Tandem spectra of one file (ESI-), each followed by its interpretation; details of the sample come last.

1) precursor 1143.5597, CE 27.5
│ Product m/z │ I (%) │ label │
│ 85.0294 │ 13 │ C4H5O2- │
│ 87.0087 │ 5 │ C3H3O3- │
│ 89.0243 │ 4 │ C3H5O3- │
│ 99.0087 │ 31 │ C4H3O3- │
│ 101.0243 │ 8 │ C4H5O3- │
│ 113.0244 │ 16 │ C5H5O3- │
│ 131.0349 │ 4 │  │
│ 141.0193 │ 14 │ C6H5O4- │
│ 143.0350 │ 5 │ C6H7O4- │
│ 205.0718 │ 3 │  │
│ 941.5125 │ 8 │  │
│ 969.5068 │ 30 │ C49H77O19- │
│ 1083.5382 │ 100 │ C54H83O22- loss of C2H4O2 │
│ 1084.5400 │ 8 │  │
Annotation: The ion is C56H87O24-.

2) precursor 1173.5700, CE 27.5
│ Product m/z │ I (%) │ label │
│ 85.0294 │ 11 │ C4H5O2- │
│ 87.0087 │ 5 │ C3H3O3- │
│ 89.0243 │ 5 │ C3H5O3- │
│ 99.0087 │ 8 │ C4H3O3- │
│ 101.0243 │ 8 │ C4H5O3- │
│ 113.0244 │ 9 │ C5H5O3- │
│ 129.0193 │ 4 │ C5H5O4- │
│ 131.0349 │ 4 │  │
│ 143.0350 │ 5 │ C6H7O4- │
│ 205.0719 │ 4 │  │
│ 1053.5281 │ 14 │ C53H81O21- │
│ 1113.5485 │ 100 │ C55H85O23- loss of C2H4O2 │
│ 1114.5492 │ 11 │  │
Annotation: The ion is C57H89O25-.

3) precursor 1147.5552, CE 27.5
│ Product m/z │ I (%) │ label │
│ 83.0137 │ 4 │ C4H3O2- │
│ 85.0296 │ 13 │ C4H5O2- │
│ 87.0087 │ 4 │ C3H3O3- │
│ 89.0242 │ 7 │ C3H5O3- │
│ 95.0139 │ 4 │ C5H3O2- │
│ 99.0087 │ 14 │ C4H3O3- │
│ 101.0242 │ 15 │ C4H5O3- │
│ 113.0243 │ 16 │ C5H5O3- │
│ 119.0350 │ 1 │ C4H7O4- │
│ 131.0353 │ 4 │ C5H7O4- │
│ 161.0453 │ 2 │ C6H9O5- │
│ 415.1931 │ 1 │  │
│ 764.4646 │ 1 │  │
│ 1147.5532 │ 100 │ C55H87O25- (precursor) │
Annotation: Likely formula C55H88O25 ([M-H]-, ion C55H87O25-).

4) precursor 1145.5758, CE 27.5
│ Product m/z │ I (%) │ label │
│ 85.0294 │ 11 │ C4H5O2- │
│ 87.0087 │ 4 │ C3H3O3- │
│ 89.0244 │ 4 │ C3H5O3- │
│ 99.0087 │ 8 │ C4H3O3- │
│ 101.0243 │ 6 │ C4H5O3- │
│ 113.0244 │ 9 │ C5H5O3- │
│ 131.0348 │ 3 │  │
│ 143.0350 │ 5 │ C6H7O4- │
│ 1085.5537 │ 100 │ C54H85O22- loss of C2H4O2 │
│ 1086.5554 │ 5 │  │
│ 1109.5541 │ 3 │  │
Annotation: The ion is C56H89O24-.

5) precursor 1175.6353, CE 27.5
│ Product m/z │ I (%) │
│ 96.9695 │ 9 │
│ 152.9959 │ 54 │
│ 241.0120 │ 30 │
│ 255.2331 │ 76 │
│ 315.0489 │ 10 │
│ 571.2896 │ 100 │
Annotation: Unassigned.

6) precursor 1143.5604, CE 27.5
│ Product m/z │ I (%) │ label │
│ 85.0295 │ 13 │ C4H5O2- │
│ 89.0244 │ 7 │ C3H5O3- │
│ 95.0137 │ 4 │  │
│ 99.0087 │ 7 │ C4H3O3- │
│ 101.0244 │ 9 │ C4H5O3- │
│ 113.0245 │ 10 │ C5H5O3- │
│ 131.0350 │ 4 │ C5H7O4- │
│ 161.0456 │ 6 │ C6H9O5- │
│ 221.0669 │ 6 │ C8H13O7- │
│ 1083.5386 │ 100 │ C54H83O22- loss of C2H4O2 │
│ 1084.5383 │ 6 │  │
Annotation: The ion is C56H87O24-.

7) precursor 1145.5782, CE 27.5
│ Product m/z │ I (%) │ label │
│ 85.0295 │ 9 │ C4H5O2- │
│ 87.0088 │ 4 │ C3H3O3- │
│ 89.0242 │ 4 │ C3H5O3- │
│ 99.0088 │ 10 │ C4H3O3- │
│ 101.0244 │ 6 │ C4H5O3- │
│ 113.0245 │ 8 │ C5H5O3- │
│ 131.0351 │ 3 │  │
│ 1085.5541 │ 100 │ C54H85O22- loss of C2H4O2 │
│ 1086.5536 │ 7 │  │
Annotation: The ion is C56H89O24-.

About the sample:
Species named by the depositors: Glycine max
Instrument: Q Exactive
Study: Reference metabolome of Glycine max, several tissues, redundant spectra removed
